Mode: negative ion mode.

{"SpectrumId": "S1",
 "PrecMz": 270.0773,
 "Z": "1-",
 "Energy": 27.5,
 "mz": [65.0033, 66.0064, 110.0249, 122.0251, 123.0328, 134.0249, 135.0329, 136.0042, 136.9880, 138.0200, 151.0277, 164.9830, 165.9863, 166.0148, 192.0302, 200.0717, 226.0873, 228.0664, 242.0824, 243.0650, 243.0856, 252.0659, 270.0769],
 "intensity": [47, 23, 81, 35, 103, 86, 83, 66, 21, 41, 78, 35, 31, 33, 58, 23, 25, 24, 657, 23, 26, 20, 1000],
 "ion": ["C4HO-", "", "C5H4NO2-", "C6H4NO2-", "C6H5NO2-•", "", "C7H5NO2-•", "", "", "C6H4NO3-", "C7H5NO3-•", "", "", "C7H4NO4-", "C9H6NO4- loss of C6H6", "C12H10NO2- loss of C3H2O2", "C14H12NO2- loss of CO2", "C13H10NO3- loss of C2H2O", "C14H12NO3- loss of CO", "", "", "", "precursor"]}
Result: Level 3: related to the [M-H]- ion of Dihydrobaicalein, O=C1CC(c2ccccc2)Oc2cc(O)c(O)c(O)c21, with +HN -O (-0.9840 Da). So [M-H]- of C15H13NO4. Likely change: O replaced by NH (such as acid to amide). The link is tentative.

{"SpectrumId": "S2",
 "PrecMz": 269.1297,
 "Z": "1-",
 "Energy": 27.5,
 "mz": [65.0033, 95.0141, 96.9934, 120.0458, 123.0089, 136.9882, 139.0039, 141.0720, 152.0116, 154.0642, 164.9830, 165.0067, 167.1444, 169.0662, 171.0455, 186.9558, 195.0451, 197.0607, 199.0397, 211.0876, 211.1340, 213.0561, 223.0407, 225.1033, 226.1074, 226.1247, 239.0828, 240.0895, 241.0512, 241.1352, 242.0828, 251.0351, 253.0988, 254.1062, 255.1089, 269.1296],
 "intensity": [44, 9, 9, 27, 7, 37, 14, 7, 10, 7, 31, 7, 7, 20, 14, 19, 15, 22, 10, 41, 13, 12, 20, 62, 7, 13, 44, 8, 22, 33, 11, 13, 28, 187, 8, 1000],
 "ion": ["C4HO-", "C5H3O2-", "", "C7H6NO-", "", "", "", "", "", "", "", "", "", "C12H9O-", "C11H7O2- loss of C5H10N2", "", "C13H7O2- loss of C3H10N2", "C13H9O2- loss of C3H8N2", "", "C13H11N2O- loss of C3H6O", "", "", "", "C14H13N2O- loss of C2H4O", "", "C15H16NO- loss of HNCO", "C14H11N2O2- loss of C2H6", "", "", "C15H17N2O- loss of CO", "", "", "C15H13N2O2- loss of CH4", "C15H14N2O2-•", "", "precursor"]}
Result: Best ion formula, uncertain: C16H17N2O2-. Estimated probability 0.85.

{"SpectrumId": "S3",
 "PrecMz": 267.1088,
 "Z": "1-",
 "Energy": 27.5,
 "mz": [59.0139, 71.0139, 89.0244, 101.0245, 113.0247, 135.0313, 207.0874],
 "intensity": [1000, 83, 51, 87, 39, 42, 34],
 "ion": ["C2H3O2-", "C3H3O2-", "C3H5O3-", "C4H5O3-", "", "", ""]}
Result: Ion formula C10H19O8-; adduct and structure open. Estimated probability 1.00.

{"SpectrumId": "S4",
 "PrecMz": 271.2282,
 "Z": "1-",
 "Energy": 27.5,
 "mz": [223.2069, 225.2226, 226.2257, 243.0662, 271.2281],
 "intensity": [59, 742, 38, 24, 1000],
 "ion": ["C15H27O- loss of CH4O2", "C15H29O- loss of CH2O2", "", "", "precursor"]}
Result: Ion formula C16H31O3-; adduct and structure open. Likely class: Fatty Acyls. Estimated probability 1.00.

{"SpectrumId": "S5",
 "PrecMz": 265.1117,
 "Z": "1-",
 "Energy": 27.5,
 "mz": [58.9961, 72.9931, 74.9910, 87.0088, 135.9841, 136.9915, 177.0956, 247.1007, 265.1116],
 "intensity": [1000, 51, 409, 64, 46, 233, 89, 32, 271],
 "ion": ["C2H3S-", "C2HO3-", "C2H3OS-", "C3H3O3-", "", "C3H5O4S-", "C8H17O2S- loss of C3H4O3", "", "precursor"]}
Result: Ion formula C11H21O5S-; adduct and structure open. Estimated probability 0.96.

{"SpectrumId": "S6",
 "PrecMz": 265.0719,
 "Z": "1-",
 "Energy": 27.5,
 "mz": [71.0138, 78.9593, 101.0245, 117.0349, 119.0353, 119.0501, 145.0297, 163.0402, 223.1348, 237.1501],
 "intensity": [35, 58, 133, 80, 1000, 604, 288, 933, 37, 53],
 "ion": ["", "", "C4H5O3-", "C8H5O-", "C4H7O4-", "C8H7O-", "C9H5O2-", "C9H7O3-", "", ""]}
Result: Ion formula C13H13O6-; adduct and structure open. Estimated probability 1.00.

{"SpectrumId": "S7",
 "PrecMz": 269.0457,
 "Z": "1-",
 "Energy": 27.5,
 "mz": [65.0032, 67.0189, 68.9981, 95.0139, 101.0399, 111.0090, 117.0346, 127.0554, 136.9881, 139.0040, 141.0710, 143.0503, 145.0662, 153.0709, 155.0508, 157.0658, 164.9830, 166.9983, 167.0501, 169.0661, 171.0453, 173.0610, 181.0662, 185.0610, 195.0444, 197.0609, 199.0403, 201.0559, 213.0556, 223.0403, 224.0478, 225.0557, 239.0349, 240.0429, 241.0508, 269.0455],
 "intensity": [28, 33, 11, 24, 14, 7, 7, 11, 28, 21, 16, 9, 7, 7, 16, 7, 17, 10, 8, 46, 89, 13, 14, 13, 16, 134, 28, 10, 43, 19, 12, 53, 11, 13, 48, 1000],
 "ion": ["C4HO-", "C4H3O-", "C3HO2-", "C5H3O2-", "C8H5-", "C5H3O3-", "C8H5O-", "", "", "", "", "", "", "C12H9-", "C11H7O-", "", "", "", "C12H7O-", "C12H9O- loss of C3O4", "C11H7O2- loss of C4H2O3", "", "C13H9O- loss of C2O4", "C12H9O2- loss of C3O3", "", "C13H9O2- loss of C2O3", "C12H7O3- loss of C3H2O2", "", "C13H9O3- loss of C2O2", "", "", "C14H9O3- loss of CO2", "", "", "C14H9O4- loss of CO", "precursor"]}
Result: Ion formula C15H9O5-; adduct and structure open. Estimated probability 1.00.

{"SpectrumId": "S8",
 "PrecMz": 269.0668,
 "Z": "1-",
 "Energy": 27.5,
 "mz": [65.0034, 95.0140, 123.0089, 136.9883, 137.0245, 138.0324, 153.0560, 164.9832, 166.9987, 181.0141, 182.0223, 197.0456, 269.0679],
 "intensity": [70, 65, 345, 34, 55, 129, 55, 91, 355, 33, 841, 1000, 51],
 "ion": ["C4HO-", "C5H3O2-", "", "", "C7H5O3-", "C7H6O3-•", "C8H9O3-", "", "", "", "C8H6O5-•", "C9H9O5- loss of C3H4O2", "precursor"]}
Result: Likely formula C12H14O7 ([M-H]-, ion C12H13O7-). Estimated probability 0.99.
Structure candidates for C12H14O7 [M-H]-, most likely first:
CCOC(=O)Oc1c(OC)cc(C(=O)O)cc1OC 0.10
COc1cc(C(=O)OCCC(=O)O)cc(OC)c1O (in silico) 0.07
none of these 0.83

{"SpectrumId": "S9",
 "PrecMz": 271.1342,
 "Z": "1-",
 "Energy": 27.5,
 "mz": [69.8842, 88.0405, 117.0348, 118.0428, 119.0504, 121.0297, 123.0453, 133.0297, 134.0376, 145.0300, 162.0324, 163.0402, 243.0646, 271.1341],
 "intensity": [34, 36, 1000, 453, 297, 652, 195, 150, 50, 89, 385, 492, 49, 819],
 "ion": ["", "", "C8H5O-", "C8H6O-•", "C8H7O-", "C7H5O2-", "C7H7O2-", "C8H5O2-", "", "C9H5O2-", "C9H6O3-•", "C9H7O3-", "", "precursor"]}
Result: Likely formula C17H20O3 ([M-H]-, ion C17H19O3-). Estimated probability 0.99.

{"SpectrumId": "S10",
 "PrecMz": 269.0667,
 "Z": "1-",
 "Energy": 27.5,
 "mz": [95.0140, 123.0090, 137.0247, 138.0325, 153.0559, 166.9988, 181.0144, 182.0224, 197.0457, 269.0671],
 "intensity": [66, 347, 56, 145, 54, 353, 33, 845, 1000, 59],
 "ion": ["C5H3O2-", "", "C7H5O3-", "C7H6O3-•", "C8H9O3-", "", "", "C8H6O5-•", "C9H9O5- loss of C3H4O2", "precursor"]}
Result: Likely formula C12H14O7 ([M-H]-, ion C12H13O7-). Likely class: Benzene and substituted derivatives. Estimated probability 0.99.
Structure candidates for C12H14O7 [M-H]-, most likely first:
CCOC(=O)Oc1c(OC)cc(C(=O)O)cc1OC 0.10
COc1cc(C(=O)OCCC(=O)O)cc(OC)c1O (in silico) 0.07
none of these 0.83

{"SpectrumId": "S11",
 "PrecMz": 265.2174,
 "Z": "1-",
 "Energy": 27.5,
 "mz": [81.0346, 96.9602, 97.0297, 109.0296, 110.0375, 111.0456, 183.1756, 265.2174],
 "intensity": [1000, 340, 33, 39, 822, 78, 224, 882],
 "ion": ["C5H5O-", "", "", "", "C6H6O2-•", "C6H7O2-", "C12H23O- loss of C5H6O", "precursor"]}
Result: Ion formula C17H29O2-; adduct and structure open. Estimated probability 1.00.

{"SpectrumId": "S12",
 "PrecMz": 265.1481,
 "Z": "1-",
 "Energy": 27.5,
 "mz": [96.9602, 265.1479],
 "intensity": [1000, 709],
 "ion": ["HO4S-", "precursor"]}
Result: [M-H]- of C12H26O4S: Dodecyl sulfate, CCCCCCCCCCCCOS(=O)(=O)O, or an isomer much like it. Estimated probability 0.91.
Structure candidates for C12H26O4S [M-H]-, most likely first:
Dodecyl sulfate, CCCCCCCCCCCCOS(=O)(=O)O 0.91
none of these 0.09

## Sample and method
Organism listed for the study: Leonurus japonicus
Instrument: Q Exactive
Dataset: Reference metabolome of Leonurus japonicus, several tissues, redundant spectra removed
